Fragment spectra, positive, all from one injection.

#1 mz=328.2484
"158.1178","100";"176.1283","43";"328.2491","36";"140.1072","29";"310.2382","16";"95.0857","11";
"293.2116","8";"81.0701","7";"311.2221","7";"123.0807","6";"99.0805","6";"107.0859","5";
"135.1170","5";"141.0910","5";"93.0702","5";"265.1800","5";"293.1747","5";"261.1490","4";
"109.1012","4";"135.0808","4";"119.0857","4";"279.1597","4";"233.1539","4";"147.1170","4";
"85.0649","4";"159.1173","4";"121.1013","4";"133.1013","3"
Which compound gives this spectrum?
[M+H]+ of C18H33NO4; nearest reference CC(C)CC1NC(=O)CCCCCCCC(C)OC(=O)CC1O, or a close isomer. Elutes at 8.8 min.
Peak assignments: 107.0859: C8H11+ | 123.0807: C8H11O+ | 135.1170: C10H15+ | 140.1072: C8H14NO+ | 158.1178: C8H16NO2+ | 159.1173: C12H15+ | 176.1283: C8H18NO3+ | 310.2382: C18H32NO3+ loss of H2O | 328.2491: C18H34NO4+ precursor

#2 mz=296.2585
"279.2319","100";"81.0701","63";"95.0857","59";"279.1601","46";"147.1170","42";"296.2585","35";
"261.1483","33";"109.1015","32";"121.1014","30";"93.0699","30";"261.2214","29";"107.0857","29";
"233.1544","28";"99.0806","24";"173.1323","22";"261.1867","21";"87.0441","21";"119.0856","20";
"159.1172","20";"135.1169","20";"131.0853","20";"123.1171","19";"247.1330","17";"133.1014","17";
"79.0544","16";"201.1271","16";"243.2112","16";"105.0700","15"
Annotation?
Composition C18H34NO2+; not identified further. (p = 1.00). Elutes at 8.8 min.
Peak assignments: 79.0544: C6H7+ | 81.0701: C6H9+ | 87.0441: C4H7O2+ | 93.0699: C7H9+ | 95.0857: C7H11+ | 99.0806: C6H11O+ | 105.0700: C8H9+ | 107.0857: C8H11+ | 109.1015: C8H13+ | 119.0856: C9H11+ | 123.1171: C9H15+ | 131.0853: C10H11+ | 135.1169: C10H15+ | 147.1170: C11H15+ | 159.1172: C12H15+ | 243.2112: C18H27+ loss of 2 H2O + NH3 | 261.2214: C18H29O+ loss of H2O + NH3 | 279.2319: C18H31O2+ loss of NH3 | 296.2585: C18H34NO2+ precursor

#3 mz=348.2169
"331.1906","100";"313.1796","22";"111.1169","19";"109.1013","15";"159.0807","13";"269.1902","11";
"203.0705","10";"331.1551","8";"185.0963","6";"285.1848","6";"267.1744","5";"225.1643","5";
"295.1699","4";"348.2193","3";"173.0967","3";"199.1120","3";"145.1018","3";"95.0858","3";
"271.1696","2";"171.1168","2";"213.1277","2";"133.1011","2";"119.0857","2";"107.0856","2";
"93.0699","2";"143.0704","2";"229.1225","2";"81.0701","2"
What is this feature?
Ion C20H30NO4+, likely [M+NH4]+ of C20H26O4; structure open. (p = 0.99). Elutes at 8.8 min.
Peak assignments: 109.1013: C8H13+ | 111.1169: C8H15+ | 159.0807: C11H11O+ | 185.0963: C13H13O+ | 203.0705: C12H11O3+ | 225.1643: C17H21+ | 267.1744: C19H23O+ loss of CH7NO3 | 269.1902: C19H25O+ loss of CH5NO3 | 285.1848: C19H25O2+ loss of CH5NO2 | 313.1796: C20H25O3+ loss of H2O + NH3 | 331.1906: C20H27O4+ loss of NH3 | 348.2193: C20H30NO4+ precursor

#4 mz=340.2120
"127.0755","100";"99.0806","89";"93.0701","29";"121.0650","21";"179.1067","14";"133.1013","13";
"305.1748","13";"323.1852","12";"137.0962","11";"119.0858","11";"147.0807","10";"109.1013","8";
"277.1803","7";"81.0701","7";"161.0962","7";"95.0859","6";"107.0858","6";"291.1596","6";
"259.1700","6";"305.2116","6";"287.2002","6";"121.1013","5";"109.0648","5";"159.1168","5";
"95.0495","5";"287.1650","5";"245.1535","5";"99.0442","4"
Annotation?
Composition C18H30NO5+; not identified further. (p = 1.00). Elutes at 8.9 min.
Peak assignments: 81.0701: C6H9+ | 93.0701: C7H9+ | 95.0495: C6H7O+ | 95.0859: C7H11+ | 99.0442: C5H7O2+ | 99.0806: C6H11O+ | 107.0858: C8H11+ | 109.0648: C7H9O+ | 109.1013: C8H13+ | 119.0858: C9H11+ | 121.0650: C8H9O+ | 127.0755: C7H11O2+ | 137.0962: C9H13O+ | 147.0807: C10H11O+ | 159.1168: C12H15+ | 161.0962: C11H13O+ | 179.1067: C11H15O2+ | 245.1535: C16H21O2+ loss of C2H9NO3 | 259.1700: C17H23O2+ loss of CH7NO3 | 277.1803: C17H25O3+ loss of CH5NO2 | 287.1650: C18H23O3+ loss of 2 H2O + NH3 | 291.1596: C17H23O4+ loss of CH7NO | 305.1748: C18H25O4+ loss of H2O + NH3 | 323.1852: C18H27O5+ loss of NH3

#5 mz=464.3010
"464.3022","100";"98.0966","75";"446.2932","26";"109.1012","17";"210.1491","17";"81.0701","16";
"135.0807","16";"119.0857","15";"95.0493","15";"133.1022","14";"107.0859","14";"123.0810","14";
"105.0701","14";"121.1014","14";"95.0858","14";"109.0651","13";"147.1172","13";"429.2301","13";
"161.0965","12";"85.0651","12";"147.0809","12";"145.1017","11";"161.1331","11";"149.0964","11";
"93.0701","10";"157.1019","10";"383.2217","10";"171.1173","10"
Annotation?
Composition C26H42NO6+; not identified further. (p = 0.97). Elutes at 8.9 min.
Peak assignments: 81.0701: C6H9+ | 85.0651: C5H9O+ | 93.0701: C7H9+ | 95.0493: C6H7O+ | 95.0858: C7H11+ | 98.0966: C6H12N+ | 105.0701: C8H9+ | 107.0859: C8H11+ | 109.0651: C7H9O+ | 109.1012: C8H13+ | 119.0857: C9H11+ | 123.0810: C8H11O+ | 147.0809: C10H11O+ | 147.1172: C11H15+ | 149.0964: C10H13O+ | 157.1019: C12H13+ | 161.0965: C11H13O+ | 161.1331: C12H17+ | 171.1173: C13H15+ | 210.1491: C12H20NO2+ | 383.2217: C24H31O4+ loss of C2H11NO2 | 464.3022: C26H42NO6+ precursor

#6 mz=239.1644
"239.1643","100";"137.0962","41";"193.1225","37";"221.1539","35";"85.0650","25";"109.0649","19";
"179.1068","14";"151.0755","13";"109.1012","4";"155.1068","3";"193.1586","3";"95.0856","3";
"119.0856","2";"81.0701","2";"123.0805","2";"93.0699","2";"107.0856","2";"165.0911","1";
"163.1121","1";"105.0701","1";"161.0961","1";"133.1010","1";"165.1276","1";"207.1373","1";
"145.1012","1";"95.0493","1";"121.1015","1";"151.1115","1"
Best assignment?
Ion C14H23O3+, likely [M+H]+ of C14H22O3; structure open. (p = 0.98). Elutes at 8.9 min.
Peak assignments: 81.0701: C6H9+ | 85.0650: C5H9O+ | 93.0699: C7H9+ | 95.0856: C7H11+ | 107.0856: C8H11+ | 109.0649: C7H9O+ | 109.1012: C8H13+ | 119.0856: C9H11+ | 123.0805: C8H11O+ | 137.0962: C9H13O+ | 151.0755: C9H11O2+ loss of C5H12O | 155.1068: C9H15O2+ loss of C5H8O | 179.1068: C11H15O2+ loss of C3H8O | 193.1225: C12H17O2+ loss of C2H6O | 193.1586: C13H21O+ loss of CH2O2 | 221.1539: C14H21O2+ loss of H2O | 239.1643: C14H23O3+ precursor

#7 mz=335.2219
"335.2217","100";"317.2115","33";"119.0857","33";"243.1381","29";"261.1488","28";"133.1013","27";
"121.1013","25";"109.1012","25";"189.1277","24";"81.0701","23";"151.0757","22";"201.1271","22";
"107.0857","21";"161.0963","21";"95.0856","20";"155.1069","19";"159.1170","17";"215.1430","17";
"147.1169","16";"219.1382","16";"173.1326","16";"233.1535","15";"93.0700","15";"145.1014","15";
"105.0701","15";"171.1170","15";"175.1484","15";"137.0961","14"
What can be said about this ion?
Composition C20H31O4+; not identified further. (p = 1.00). Elutes at 8.9 min.
Peak assignments: 81.0701: C6H9+ | 93.0700: C7H9+ | 95.0856: C7H11+ | 105.0701: C8H9+ | 107.0857: C8H11+ | 109.1012: C8H13+ | 119.0857: C9H11+ | 137.0961: C9H13O+ | 147.1169: C11H15+ | 151.0757: C9H11O2+ | 155.1069: C9H15O2+ | 159.1170: C12H15+ | 161.0963: C11H13O+ | 171.1170: C13H15+ | 173.1326: C13H17+ | 175.1484: C13H19+ | 189.1277: C13H17O+ | 201.1271: C14H17O+ | 215.1430: C15H19O+ | 219.1382: C14H19O2+ | 233.1535: C15H21O2+ | 261.1488: C16H21O3+ loss of C4H10O | 317.2115: C20H29O3+ loss of H2O | 335.2217: C20H31O4+ precursor

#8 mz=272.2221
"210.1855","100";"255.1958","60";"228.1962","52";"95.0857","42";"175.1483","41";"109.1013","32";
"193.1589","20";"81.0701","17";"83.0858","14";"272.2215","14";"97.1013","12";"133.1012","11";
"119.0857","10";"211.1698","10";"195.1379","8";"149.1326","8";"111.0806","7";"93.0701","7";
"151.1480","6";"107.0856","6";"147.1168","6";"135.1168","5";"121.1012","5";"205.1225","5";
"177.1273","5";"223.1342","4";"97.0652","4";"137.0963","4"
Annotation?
Composition C15H30NO3+; not identified further. (p = 0.99). Elutes at 8.9 min.
Peak assignments: 81.0701: C6H9+ | 83.0858: C6H11+ | 93.0701: C7H9+ | 95.0857: C7H11+ | 97.0652: C6H9O+ | 97.1013: C7H13+ | 107.0856: C8H11+ | 109.1013: C8H13+ | 111.0806: C7H11O+ | 119.0857: C9H11+ | 135.1168: C10H15+ | 137.0963: C9H13O+ | 147.1168: C11H15+ | 149.1326: C11H17+ | 151.1480: C11H19+ | 175.1483: C13H19+ loss of C2H11NO3 | 177.1273: C12H17O+ loss of C3H13NO2 | 193.1589: C13H21O+ loss of C2H9NO2 | 195.1379: C12H19O2+ loss of C3H11NO | 210.1855: C13H24NO+ loss of C2H6O2 | 211.1698: C13H23O2+ loss of C2H7NO | 228.1962: C13H26NO2+ loss of C2H4O | 255.1958: C15H27O3+ loss of NH3 | 272.2215: C15H30NO3+ precursor

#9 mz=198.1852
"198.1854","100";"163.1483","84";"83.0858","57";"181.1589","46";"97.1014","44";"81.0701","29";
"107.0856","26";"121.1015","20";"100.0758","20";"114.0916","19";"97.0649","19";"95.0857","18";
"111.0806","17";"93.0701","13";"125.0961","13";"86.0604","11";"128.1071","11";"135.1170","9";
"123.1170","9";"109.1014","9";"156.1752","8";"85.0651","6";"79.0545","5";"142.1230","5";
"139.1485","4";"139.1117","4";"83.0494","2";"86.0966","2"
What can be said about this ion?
Level 3: related to the [M+H-H2O]+ ion of 3-hydroxylauric acid, CCCCCCCCCC(O)CC(=O)O, with +HN -O (-0.9840 Da). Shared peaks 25, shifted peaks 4. That gives C12H24NO+. Suggests O replaced by NH (such as acid to amide). Elutes at 8.9 min.
Peak assignments: 79.0545: C6H7+ | 81.0701: C6H9+ | 83.0494: C5H7O+ | 83.0858: C6H11+ | 85.0651: C5H9O+ | 86.0604: C4H8NO+ | 93.0701: C7H9+ | 95.0857: C7H11+ | 97.0649: C6H9O+ | 97.1014: C7H13+ | 100.0758: C5H10NO+ loss of C7H14 | 107.0856: C8H11+ loss of C4H13NO | 109.1014: C8H13+ loss of C4H11NO | 111.0806: C7H11O+ loss of C5H13N | 114.0916: C6H12NO+ loss of C6H12 | 123.1170: C9H15+ loss of C3H9NO | 125.0961: C8H13O+ loss of C4H11N | 128.1071: C7H14NO+ loss of C5H10 | 135.1170: C10H15+ loss of C2H9NO | 139.1117: C9H15O+ loss of C3H9N | 139.1485: C10H19+ loss of C2H5NO | 142.1230: C8H16NO+ loss of C4H8 | 163.1483: C12H19+ loss of H2O + NH3 | 181.1589: C12H21O+ loss of NH3 | 198.1854: C12H24NO+ precursor

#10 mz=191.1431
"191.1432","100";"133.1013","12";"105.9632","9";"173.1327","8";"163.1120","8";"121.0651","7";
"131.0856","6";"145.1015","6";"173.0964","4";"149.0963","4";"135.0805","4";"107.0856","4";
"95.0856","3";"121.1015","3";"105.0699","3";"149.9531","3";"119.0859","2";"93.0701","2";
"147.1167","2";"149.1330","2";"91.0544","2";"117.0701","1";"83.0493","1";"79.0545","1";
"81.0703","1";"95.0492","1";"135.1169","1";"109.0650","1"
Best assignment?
Composition C13H19O+; not identified further. (p = 1.00). Elutes at 9.0 min.
Peak assignments: 79.0545: C6H7+ | 81.0703: C6H9+ | 83.0493: C5H7O+ | 91.0544: C7H7+ | 93.0701: C7H9+ loss of C6H10O | 95.0492: C6H7O+ loss of C7H12 | 95.0856: C7H11+ loss of C6H8O | 105.0699: C8H9+ loss of C5H10O | 107.0856: C8H11+ loss of C5H8O | 109.0650: C7H9O+ loss of C6H10 | 117.0701: C9H9+ loss of C4H10O | 119.0859: C9H11+ loss of C4H8O | 121.0651: C8H9O+ loss of C5H10 | 131.0856: C10H11+ loss of C3H8O | 135.1169: C10H15+ loss of C3H4O | 147.1167: C11H15+ loss of C2H4O | 149.0963: C10H13O+ loss of C3H6 | 149.1330: C11H17+ loss of C2H2O | 163.1120: C11H15O+ loss of C2H4 | 173.1327: C13H17+ loss of H2O | 191.1432: C13H19O+ precursor

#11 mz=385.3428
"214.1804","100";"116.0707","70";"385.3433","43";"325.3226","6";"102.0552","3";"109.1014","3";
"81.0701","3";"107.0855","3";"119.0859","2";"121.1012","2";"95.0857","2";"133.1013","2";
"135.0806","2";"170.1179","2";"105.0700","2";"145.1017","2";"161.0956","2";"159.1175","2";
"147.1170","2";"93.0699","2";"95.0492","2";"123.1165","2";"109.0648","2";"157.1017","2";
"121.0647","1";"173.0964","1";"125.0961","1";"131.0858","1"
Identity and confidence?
Ion C22H45N2O3+, likely [M+H]+ of C22H44N2O3; structure open. Likely class: Organonitrogen compounds. (p = 0.97). Elutes at 9.0 min.
Peak assignments: 116.0707: C5H10NO2+ | 214.1804: C12H24NO2+ | 325.3226: C20H41N2O+ loss of C2H4O2 | 385.3433: C22H45N2O3+ precursor

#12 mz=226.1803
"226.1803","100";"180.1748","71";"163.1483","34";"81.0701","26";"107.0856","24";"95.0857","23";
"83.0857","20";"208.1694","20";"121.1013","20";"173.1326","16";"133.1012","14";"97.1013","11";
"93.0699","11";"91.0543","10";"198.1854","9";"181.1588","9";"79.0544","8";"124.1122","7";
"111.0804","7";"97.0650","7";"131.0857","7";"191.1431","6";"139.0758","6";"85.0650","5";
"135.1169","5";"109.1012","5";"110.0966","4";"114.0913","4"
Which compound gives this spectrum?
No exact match. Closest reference: Brassylic acid, O=C(O)CCCCCCCCCCCC(=O)O ([M+H-H2O]+ 227.1642), shifted by -0.9840 (+HN -O). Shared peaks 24, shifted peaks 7. That gives C13H24NO2+. Likely change: O replaced by NH (such as acid to amide). The formula is firmer than the structure. Elutes at 9.0 min.
Peak assignments: 79.0544: C6H7+ | 81.0701: C6H9+ | 83.0857: C6H11+ | 85.0650: C5H9O+ | 91.0543: C7H7+ | 93.0699: C7H9+ | 95.0857: C7H11+ | 97.0650: C6H9O+ | 97.1013: C7H13+ | 107.0856: C8H11+ | 109.1012: C8H13+ | 110.0966: C7H12N+ | 111.0804: C7H11O+ | 114.0913: C6H12NO+ | 124.1122: C8H14N+ | 131.0857: C10H11+ loss of C3H13NO2 | 135.1169: C10H15+ loss of C3H9NO2 | 163.1483: C12H19+ loss of CH5NO2 | 173.1326: C13H17+ loss of 2 H2O + NH3 | 180.1748: C12H22N+ loss of CH2O2 | 181.1588: C12H21O+ loss of CH3NO | 191.1431: C13H19O+ loss of H2O + NH3 | 208.1694: C13H22NO+ loss of H2O | 226.1803: C13H24NO2+ precursor

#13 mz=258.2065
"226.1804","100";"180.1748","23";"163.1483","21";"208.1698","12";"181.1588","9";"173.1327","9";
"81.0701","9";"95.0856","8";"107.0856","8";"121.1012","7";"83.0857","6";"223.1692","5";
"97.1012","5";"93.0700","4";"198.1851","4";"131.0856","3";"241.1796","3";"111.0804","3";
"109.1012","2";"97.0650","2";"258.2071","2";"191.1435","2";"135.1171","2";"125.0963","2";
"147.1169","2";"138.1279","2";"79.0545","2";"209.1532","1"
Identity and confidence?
Composition C14H28NO3+; not identified further. (p = 1.00). Elutes at 9.0 min.
Peak assignments: 81.0701: C6H9+ | 83.0857: C6H11+ | 93.0700: C7H9+ | 95.0856: C7H11+ | 97.1012: C7H13+ | 107.0856: C8H11+ | 163.1483: C12H19+ loss of C2H9NO3 | 173.1327: C13H17+ loss of CH11NO3 | 180.1748: C12H22N+ loss of C2H6O3 | 181.1588: C12H21O+ loss of C2H7NO2 | 208.1698: C13H22NO+ loss of CH6O2 | 223.1692: C14H23O2+ loss of H2O + NH3 | 226.1804: C13H24NO2+ loss of CH4O | 258.2071: C14H28NO3+ precursor

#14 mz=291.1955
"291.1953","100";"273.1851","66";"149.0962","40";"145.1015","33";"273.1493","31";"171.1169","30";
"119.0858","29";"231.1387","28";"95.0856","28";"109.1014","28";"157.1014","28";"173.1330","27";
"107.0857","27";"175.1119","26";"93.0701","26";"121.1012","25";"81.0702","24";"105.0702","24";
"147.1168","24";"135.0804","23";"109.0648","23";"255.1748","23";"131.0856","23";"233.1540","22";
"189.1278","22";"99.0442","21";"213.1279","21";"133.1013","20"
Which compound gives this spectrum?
Composition C18H27O3+; not identified further. (p = 1.00). Elutes at 9.1 min.
Peak assignments: 81.0702: C6H9+ | 93.0701: C7H9+ | 95.0856: C7H11+ | 99.0442: C5H7O2+ | 105.0702: C8H9+ | 107.0857: C8H11+ | 109.0648: C7H9O+ | 109.1014: C8H13+ | 119.0858: C9H11+ | 131.0856: C10H11+ | 147.1168: C11H15+ | 149.0962: C10H13O+ | 157.1014: C12H13+ | 171.1169: C13H15+ | 173.1330: C13H17+ | 175.1119: C12H15O+ | 189.1278: C13H17O+ | 213.1279: C15H17O+ loss of C3H10O2 | 231.1387: C15H19O2+ loss of C3H8O | 233.1540: C15H21O2+ loss of C3H6O | 255.1748: C18H23O+ loss of 2 H2O | 273.1851: C18H25O2+ loss of H2O | 291.1953: C18H27O3+ precursor

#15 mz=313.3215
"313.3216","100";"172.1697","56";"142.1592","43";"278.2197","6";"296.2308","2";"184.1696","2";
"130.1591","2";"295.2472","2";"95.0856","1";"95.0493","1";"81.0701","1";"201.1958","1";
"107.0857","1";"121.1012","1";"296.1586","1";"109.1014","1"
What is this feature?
Ion C19H41N2O+, likely [M+H]+ of C19H40N2O; structure open. (p = 0.99). Elutes at 9.1 min.
Peak assignments: 142.1592: C9H20N+ | 172.1697: C10H22NO+ | 313.3216: C19H41N2O+ precursor
Ranked candidates for C19H40N2O [M+H]+: CCCCCCCCNCCC(=O)NCCCCCCCC (in silico), p=0.10 | other, p=0.90

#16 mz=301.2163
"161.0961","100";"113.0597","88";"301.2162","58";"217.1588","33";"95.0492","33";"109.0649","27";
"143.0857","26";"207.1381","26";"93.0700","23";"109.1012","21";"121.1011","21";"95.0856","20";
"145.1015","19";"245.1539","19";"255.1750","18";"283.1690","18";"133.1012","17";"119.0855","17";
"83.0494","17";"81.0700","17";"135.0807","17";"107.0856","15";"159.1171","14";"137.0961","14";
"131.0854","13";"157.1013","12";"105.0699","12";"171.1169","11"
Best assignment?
Composition C20H29O2+; not identified further. (p = 1.00). Elutes at 9.1 min.
Peak assignments: 81.0700: C6H9+ | 83.0494: C5H7O+ | 93.0700: C7H9+ | 95.0492: C6H7O+ | 95.0856: C7H11+ | 105.0699: C8H9+ | 107.0856: C8H11+ | 109.0649: C7H9O+ | 109.1012: C8H13+ | 113.0597: C6H9O2+ | 119.0855: C9H11+ | 131.0854: C10H11+ | 137.0961: C9H13O+ | 143.0857: C11H11+ | 157.1013: C12H13+ | 159.1171: C12H15+ | 161.0961: C11H13O+ | 171.1169: C13H15+ | 207.1381: C13H19O2+ loss of C7H10 | 217.1588: C15H21O+ loss of C5H8O | 245.1539: C16H21O2+ loss of C4H8 | 255.1750: C18H23O+ loss of C2H6O | 301.2162: C20H29O2+ precursor

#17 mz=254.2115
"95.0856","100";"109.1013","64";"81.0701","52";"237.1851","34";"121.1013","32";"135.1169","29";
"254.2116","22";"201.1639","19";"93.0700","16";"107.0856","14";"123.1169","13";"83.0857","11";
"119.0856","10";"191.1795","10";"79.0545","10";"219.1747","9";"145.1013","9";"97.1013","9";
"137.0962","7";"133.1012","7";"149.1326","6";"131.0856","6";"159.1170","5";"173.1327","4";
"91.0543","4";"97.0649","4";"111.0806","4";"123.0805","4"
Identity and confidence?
Composition C15H28NO2+; not identified further. (p = 1.00). Elutes at 9.1 min.
Peak assignments: 79.0545: C6H7+ | 81.0701: C6H9+ | 83.0857: C6H11+ | 93.0700: C7H9+ | 95.0856: C7H11+ | 97.1013: C7H13+ | 107.0856: C8H11+ | 109.1013: C8H13+ | 119.0856: C9H11+ | 123.1169: C9H15+ | 131.0856: C10H11+ | 135.1169: C10H15+ | 137.0962: C9H13O+ | 149.1326: C11H17+ | 159.1170: C12H15+ loss of C3H13NO2 | 173.1327: C13H17+ loss of C2H11NO2 | 191.1795: C14H23+ loss of CH5NO2 | 201.1639: C15H21+ loss of 2 H2O + NH3 | 219.1747: C15H23O+ loss of H2O + NH3 | 237.1851: C15H25O2+ loss of NH3 | 254.2116: C15H28NO2+ precursor

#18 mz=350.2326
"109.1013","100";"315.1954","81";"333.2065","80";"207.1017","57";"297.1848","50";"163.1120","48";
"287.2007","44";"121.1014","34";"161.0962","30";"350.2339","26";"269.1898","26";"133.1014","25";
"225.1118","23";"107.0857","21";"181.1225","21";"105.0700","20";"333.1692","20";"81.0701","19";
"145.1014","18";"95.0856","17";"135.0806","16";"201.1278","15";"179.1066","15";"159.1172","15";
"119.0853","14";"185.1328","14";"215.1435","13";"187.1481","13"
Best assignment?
Ion C20H32NO4+, likely [M+NH4]+ of C20H28O4; structure open. (p = 0.98). Elutes at 9.1 min.
Peak assignments: 81.0701: C6H9+ | 95.0856: C7H11+ | 105.0700: C8H9+ | 107.0857: C8H11+ | 109.1013: C8H13+ | 119.0853: C9H11+ | 159.1172: C12H15+ | 161.0962: C11H13O+ | 163.1120: C11H15O+ | 179.1066: C11H15O2+ | 181.1225: C11H17O2+ | 185.1328: C14H17+ | 187.1481: C14H19+ | 201.1278: C14H17O+ | 207.1017: C12H15O3+ | 215.1435: C15H19O+ | 225.1118: C12H17O4+ | 269.1898: C19H25O+ loss of CH7NO3 | 287.2007: C19H27O2+ loss of CH5NO2 | 297.1848: C20H25O2+ loss of 2 H2O + NH3 | 315.1954: C20H27O3+ loss of H2O + NH3 | 333.2065: C20H29O4+ loss of NH3 | 350.2339: C20H32NO4+ precursor

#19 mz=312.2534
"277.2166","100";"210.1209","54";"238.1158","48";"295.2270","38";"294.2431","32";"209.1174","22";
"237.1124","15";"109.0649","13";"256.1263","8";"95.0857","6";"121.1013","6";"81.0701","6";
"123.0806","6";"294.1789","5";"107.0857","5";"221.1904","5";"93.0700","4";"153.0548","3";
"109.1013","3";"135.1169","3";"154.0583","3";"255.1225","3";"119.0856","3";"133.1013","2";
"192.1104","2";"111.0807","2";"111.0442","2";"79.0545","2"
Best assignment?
Composition C18H34NO3+; not identified further. (p = 0.99). Elutes at 9.2 min.
Peak assignments: 81.0701: C6H9+ | 93.0700: C7H9+ | 95.0857: C7H11+ | 107.0857: C8H11+ | 109.0649: C7H9O+ | 123.0806: C8H11O+ | 221.1904: C15H25O+ loss of C3H9NO2 | 277.2166: C18H29O2+ loss of H2O + NH3 | 294.2431: C18H32NO2+ loss of H2O | 295.2270: C18H31O3+ loss of NH3

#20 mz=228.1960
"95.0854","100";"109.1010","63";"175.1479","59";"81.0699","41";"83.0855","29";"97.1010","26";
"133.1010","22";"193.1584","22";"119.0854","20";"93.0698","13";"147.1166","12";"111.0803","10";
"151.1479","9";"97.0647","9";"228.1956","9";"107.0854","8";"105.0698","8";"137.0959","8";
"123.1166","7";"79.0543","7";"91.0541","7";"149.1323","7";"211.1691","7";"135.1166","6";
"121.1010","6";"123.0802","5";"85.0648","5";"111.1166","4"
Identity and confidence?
Composition C13H26NO2+; not identified further. (p = 1.00). Elutes at 9.2 min.
Peak assignments: 79.0543: C6H7+ | 81.0699: C6H9+ | 83.0855: C6H11+ | 85.0648: C5H9O+ | 91.0541: C7H7+ | 93.0698: C7H9+ | 95.0854: C7H11+ | 97.0647: C6H9O+ | 97.1010: C7H13+ | 105.0698: C8H9+ | 107.0854: C8H11+ | 109.1010: C8H13+ | 111.0803: C7H11O+ | 111.1166: C8H15+ | 119.0854: C9H11+ | 123.0802: C8H11O+ | 123.1166: C9H15+ | 135.1166: C10H15+ loss of C3H11NO2 | 147.1166: C11H15+ loss of C2H11NO2 | 149.1323: C11H17+ loss of C2H9NO2 | 151.1479: C11H19+ loss of C2H7NO2 | 175.1479: C13H19+ loss of 2 H2O + NH3 | 193.1584: C13H21O+ loss of H2O + NH3 | 211.1691: C13H23O2+ loss of NH3 | 228.1956: C13H26NO2+ precursor

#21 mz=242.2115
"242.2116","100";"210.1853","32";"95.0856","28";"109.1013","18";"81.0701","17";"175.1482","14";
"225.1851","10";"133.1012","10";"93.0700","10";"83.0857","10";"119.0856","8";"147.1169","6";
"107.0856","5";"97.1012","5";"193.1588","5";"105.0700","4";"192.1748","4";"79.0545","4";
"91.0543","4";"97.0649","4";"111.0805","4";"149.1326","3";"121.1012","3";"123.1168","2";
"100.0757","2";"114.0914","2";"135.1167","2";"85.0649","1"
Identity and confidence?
Composition C14H28NO2+; not identified further. (p = 1.00). Elutes at 9.2 min.
Peak assignments: 79.0545: C6H7+ | 81.0701: C6H9+ | 83.0857: C6H11+ | 85.0649: C5H9O+ | 91.0543: C7H7+ | 93.0700: C7H9+ | 95.0856: C7H11+ | 97.0649: C6H9O+ | 97.1012: C7H13+ | 100.0757: C5H10NO+ | 105.0700: C8H9+ | 107.0856: C8H11+ | 109.1013: C8H13+ | 111.0805: C7H11O+ | 114.0914: C6H12NO+ | 119.0856: C9H11+ | 123.1168: C9H15+ | 147.1169: C11H15+ loss of C3H13NO2 | 149.1326: C11H17+ loss of C3H11NO2 | 175.1482: C13H19+ loss of CH9NO2 | 192.1748: C13H22N+ loss of CH6O2 | 193.1588: C13H21O+ loss of CH7NO | 210.1853: C13H24NO+ loss of CH4O | 225.1851: C14H25O2+ loss of NH3 | 242.2116: C14H28NO2+ precursor

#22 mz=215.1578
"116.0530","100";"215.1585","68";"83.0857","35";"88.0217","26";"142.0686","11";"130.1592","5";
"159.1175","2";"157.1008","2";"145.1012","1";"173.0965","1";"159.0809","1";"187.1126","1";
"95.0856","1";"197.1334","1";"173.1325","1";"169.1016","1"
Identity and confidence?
Ion C11H23N2S+, likely [M+H]+ of C11H22N2S; structure open. (p = 0.95). Elutes at 9.2 min.
Peak assignments: 83.0857: C6H11+ | 88.0217: C3H6NS+ | 116.0530: C5H10NS+ loss of C6H13N | 130.1592: C8H20N+ loss of C3H3NS | 142.0686: C7H12NS+ loss of C4H11N | 215.1585: C11H23N2S+ precursor

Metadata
Source given for the study: Ocean Environmental Samples
Instrument: Q Exactive
Method: Q Exactive
Data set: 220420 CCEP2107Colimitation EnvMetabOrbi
